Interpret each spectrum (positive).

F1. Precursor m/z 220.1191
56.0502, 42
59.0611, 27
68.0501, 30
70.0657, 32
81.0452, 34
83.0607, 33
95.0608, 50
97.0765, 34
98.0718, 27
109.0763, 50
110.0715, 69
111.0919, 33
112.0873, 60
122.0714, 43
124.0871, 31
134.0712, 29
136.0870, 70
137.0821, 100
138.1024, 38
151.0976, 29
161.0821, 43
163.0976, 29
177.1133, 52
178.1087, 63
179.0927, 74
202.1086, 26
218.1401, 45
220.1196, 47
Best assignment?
Best ion formula, uncertain: C10H14N5O+. Observed at 5.2 min.
Peak formulas, by exact mass: 56.0502 = C3H6N+ (C7H8N4O lost) | 59.0611 = C2H7N2+ (C8H7N3O lost) | 68.0501 = C4H6N+ (C6H8N4O lost) | 70.0657 = C4H8N+ (C6H6N4O lost) | 81.0452 = C4H5N2+ (C6H9N3O lost) | 83.0607 = C4H7N2+ (C6H7N3O lost) | 95.0608 = C5H7N2+ (C5H7N3O lost) | 97.0765 = C5H9N2+ (C5H5N3O lost) | 98.0718 = C4H8N3+ (C6H6N2O lost) | 109.0763 = C6H9N2+ (C4H5N3O lost) | 110.0715 = C5H8N3+ (C5H6N2O lost) | 111.0919 = C6H11N2+ (C4H3N3O lost) | 112.0873 = C5H10N3+ (C5H4N2O lost) | 122.0714 = C6H8N3+ (C4H6N2O lost) | 124.0871 = C6H10N3+ (C4H4N2O lost) | 134.0712 = C7H8N3+ (C3H6N2O lost) | 136.0870 = C7H10N3+ (C3H4N2O lost) | 137.0821 = C6H9N4+ (C4H5NO lost) | 138.1024 = C7H12N3+ (C3H2N2O lost) | 151.0976 = C7H11N4+ (C3H3NO lost) | 161.0821 = C8H9N4+ (C2H5NO lost) | 163.0976 = C8H11N4+ (C2H3NO lost) | 178.1087 = C8H12N5+ (C2H2O lost) | 179.0927 = C8H11N4O+ (C2H3N lost) | 202.1086 = C10H12N5+ (H2O lost) | 220.1196 = C10H14N5O+ (precursor)

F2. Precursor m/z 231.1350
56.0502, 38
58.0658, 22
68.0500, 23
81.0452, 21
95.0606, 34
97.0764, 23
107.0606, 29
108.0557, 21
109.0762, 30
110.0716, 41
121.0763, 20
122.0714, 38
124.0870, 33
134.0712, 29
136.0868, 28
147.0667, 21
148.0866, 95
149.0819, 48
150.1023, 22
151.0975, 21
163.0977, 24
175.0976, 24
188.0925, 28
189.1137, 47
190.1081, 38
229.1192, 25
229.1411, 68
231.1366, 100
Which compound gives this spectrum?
Composition C11H15N6+; not identified further. This ion alone may not settle the call. Observed at 5.3 min.
Peak formulas, by exact mass: 56.0502 = C3H6N+ (C8H9N5 lost) | 58.0658 = C3H8N+ (C8H7N5 lost) | 68.0500 = C4H6N+ (C7H9N5 lost) | 81.0452 = C4H5N2+ (C7H10N4 lost) | 95.0606 = C5H7N2+ (C6H8N4 lost) | 97.0764 = C5H9N2+ (C6H6N4 lost) | 107.0606 = C6H7N2+ (C5H8N4 lost) | 108.0557 = C5H6N3+ (C6H9N3 lost) | 109.0762 = C6H9N2+ (C5H6N4 lost) | 110.0716 = C5H8N3+ (C6H7N3 lost) | 121.0763 = C7H9N2+ (C4H6N4 lost) | 122.0714 = C6H8N3+ (C5H7N3 lost) | 124.0870 = C6H10N3+ (C5H5N3 lost) | 134.0712 = C7H8N3+ (C4H7N3 lost) | 136.0868 = C7H10N3+ (C4H5N3 lost) | 147.0667 = C7H7N4+ (C4H8N2 lost) | 148.0866 = C8H10N3+ (C3H5N3 lost) | 149.0819 = C7H9N4+ (C4H6N2 lost) | 150.1023 = C8H12N3+ (C3H3N3 lost) | 151.0975 = C7H11N4+ (C4H4N2 lost) | 163.0977 = C8H11N4+ (C3H4N2 lost) | 175.0976 = C9H11N4+ (C2H4N2 lost) | 189.1137 = C10H13N4+ (CH2N2 lost) | 231.1366 = C11H15N6+ (precursor)

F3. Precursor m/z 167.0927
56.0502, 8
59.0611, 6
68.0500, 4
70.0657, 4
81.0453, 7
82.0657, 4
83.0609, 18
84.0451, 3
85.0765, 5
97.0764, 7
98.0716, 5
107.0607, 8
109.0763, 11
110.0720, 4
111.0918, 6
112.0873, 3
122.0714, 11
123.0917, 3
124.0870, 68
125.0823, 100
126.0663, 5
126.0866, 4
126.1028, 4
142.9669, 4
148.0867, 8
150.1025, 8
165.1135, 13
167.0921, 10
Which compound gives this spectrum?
C7H11N4O+; most likely C7H10N4O as [M+H]+. No structure assigned. Likely class: Organonitrogen compounds. Observed at 5.3 min.
Candidates for C7H10N4O [M+H]+, with the chance of each: CC(=O)Nc1nc(C)nc(C)n1 (in silico), p=0.06 | CC(=O)Nc1nnc(C)c(C)n1 (in silico), p=0.05 | N-[6-(methylamino)pyrimidin-4-yl]acetamide, CNc1cc(NC(C)=O)ncn1, p=0.04 | other, p=0.85
Peak formulas, by exact mass: 56.0502 = C3H6N+ (C4H5N3O lost) | 59.0611 = C2H7N2+ (C5H4N2O lost) | 81.0453 = C4H5N2+ (C3H6N2O lost) | 83.0609 = C4H7N2+ (C3H4N2O lost) | 85.0765 = C4H9N2+ (C3H2N2O lost) | 97.0764 = C5H9N2+ (C2H2N2O lost) | 98.0716 = C4H8N3+ (C3H3NO lost) | 107.0607 = C6H7N2+ (CH4N2O lost) | 109.0763 = C6H9N2+ (CH2N2O lost) | 111.0918 = C6H11N2+ (CN2O lost) | 122.0714 = C6H8N3+ (CH3NO lost) | 124.0870 = C6H10N3+ (HNCO lost) | 125.0823 = C5H9N4+ (C2H2O lost) | 126.0663 = C5H8N3O+ (C2H3N lost) | 167.0921 = C7H11N4O+ (precursor)

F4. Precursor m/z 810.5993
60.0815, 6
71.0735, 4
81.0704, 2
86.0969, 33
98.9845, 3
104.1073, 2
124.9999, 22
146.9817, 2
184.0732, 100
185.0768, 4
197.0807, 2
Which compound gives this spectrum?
C46H85NO8P+; most likely C46H84NO8P as [M+H]+. No structure assigned. Observed at 5.3 min.
Peak formulas, by exact mass: 60.0815 = C3H10N+ | 86.0969 = C5H12N+ | 124.9999 = C2H6O4P+ | 184.0732 = C5H15NO4P+

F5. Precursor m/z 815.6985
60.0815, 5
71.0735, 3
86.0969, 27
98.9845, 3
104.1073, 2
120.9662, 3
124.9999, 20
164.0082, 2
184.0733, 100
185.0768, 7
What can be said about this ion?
Lipid: SM 42:1;O2 (C47H95N2O6P, [M+H]+). Observed at 5.3 min.
Peak formulas, by exact mass: 60.0815 = C3H10N+ | 86.0969 = C5H12N+ | 124.9999 = C2H6O4P+ | 184.0733 = C5H15NO4P+

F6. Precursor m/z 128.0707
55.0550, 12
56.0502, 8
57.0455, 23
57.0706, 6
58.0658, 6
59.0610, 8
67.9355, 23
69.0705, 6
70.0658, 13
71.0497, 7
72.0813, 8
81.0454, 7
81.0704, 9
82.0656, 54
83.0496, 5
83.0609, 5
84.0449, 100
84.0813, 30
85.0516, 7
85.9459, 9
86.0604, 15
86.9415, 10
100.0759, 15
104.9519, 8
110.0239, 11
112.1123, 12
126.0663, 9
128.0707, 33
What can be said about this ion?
Composition C6H10NO2+; not identified further. Observed at 5.8 min.
Peak formulas, by exact mass: 55.0550 = C4H7+ (C2H3NO2 lost) | 56.0502 = C3H6N+ (C3H4O2 lost) | 57.0706 = C4H9+ (C2HNO2 lost) | 58.0658 = C3H8N+ (C3H2O2 lost) | 69.0705 = C5H9+ (CHNO2 lost) | 70.0658 = C4H8N+ (C2H2O2 lost) | 71.0497 = C4H7O+ (C2H3NO lost) | 72.0813 = C4H10N+ (C2O2 lost) | 82.0656 = C5H8N+ (CH2O2 lost) | 83.0496 = C5H7O+ (CH3NO lost) | 84.0449 = C4H6NO+ (C2H4O lost) | 84.0813 = C5H10N+ (CO2 lost) | 86.0604 = C4H8NO+ (C2H2O lost) | 100.0759 = C5H10NO+ (CO lost) | 128.0707 = C6H10NO2+ (precursor)

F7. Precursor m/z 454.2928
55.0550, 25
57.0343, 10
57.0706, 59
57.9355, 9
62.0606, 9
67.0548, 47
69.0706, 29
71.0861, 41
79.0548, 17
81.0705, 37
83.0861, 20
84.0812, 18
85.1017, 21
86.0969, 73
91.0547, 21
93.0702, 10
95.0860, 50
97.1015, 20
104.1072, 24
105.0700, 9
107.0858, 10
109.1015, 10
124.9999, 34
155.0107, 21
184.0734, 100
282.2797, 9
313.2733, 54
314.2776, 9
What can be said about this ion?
Composition C21H45NO7P+; not identified further. Likely class: Glycerophospholipids. Observed at 5.8 min.
Peak formulas, by exact mass: 55.0550 = C4H7+ | 57.0343 = C3H5O+ | 57.0706 = C4H9+ | 62.0606 = C2H8NO+ | 67.0548 = C5H7+ | 69.0706 = C5H9+ | 71.0861 = C5H11+ | 79.0548 = C6H7+ | 81.0705 = C6H9+ | 83.0861 = C6H11+ | 84.0812 = C5H10N+ | 85.1017 = C6H13+ | 86.0969 = C5H12N+ | 91.0547 = C7H7+ | 93.0702 = C7H9+ | 95.0860 = C7H11+ | 97.1015 = C7H13+ | 104.1072 = C5H14NO+ | 105.0700 = C8H9+ | 107.0858 = C8H11+ | 109.1015 = C8H13+ | 124.9999 = C2H6O4P+ | 155.0107 = C3H8O5P+ | 184.0734 = C5H15NO4P+ | 282.2797 = C18H36NO+ (C3H9O6P lost) | 313.2733 = C19H37O3+ (C2H8NO4P lost)

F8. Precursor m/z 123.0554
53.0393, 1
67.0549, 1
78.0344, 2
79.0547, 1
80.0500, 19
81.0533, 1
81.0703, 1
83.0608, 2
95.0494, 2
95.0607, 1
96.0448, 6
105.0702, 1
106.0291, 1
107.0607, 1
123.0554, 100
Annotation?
Level 2: Nicotinamide | C6H6N2O | [M+H]+ | NC(=O)c1cccnc1 The spectrum does not separate it from Isonicotinamide (NC(=O)c1ccncc1). Class: Pyridines and derivatives. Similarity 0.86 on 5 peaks. Observed at 6.2 min.
Peak formulas, by exact mass: 53.0393 = C4H5+ (C2H2N2O lost) | 78.0344 = C5H4N+ (CH3NO lost) | 80.0500 = C5H6N+ (HNCO lost) | 96.0448 = C5H6NO+ (HCN lost) | 106.0291 = C6H4NO+ (NH3 lost) | 123.0554 = C6H7N2O+ (precursor)

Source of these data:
Species: Mus musculus
MS platform: Q Exactive
Preparation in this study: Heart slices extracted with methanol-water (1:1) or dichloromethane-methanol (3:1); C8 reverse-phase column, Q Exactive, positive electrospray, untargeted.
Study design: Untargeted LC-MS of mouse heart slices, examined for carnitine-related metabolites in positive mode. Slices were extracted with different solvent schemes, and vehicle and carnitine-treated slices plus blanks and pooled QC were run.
This injection: material: heart slices; method: C8 column, positive mode, Q Exactive
Title: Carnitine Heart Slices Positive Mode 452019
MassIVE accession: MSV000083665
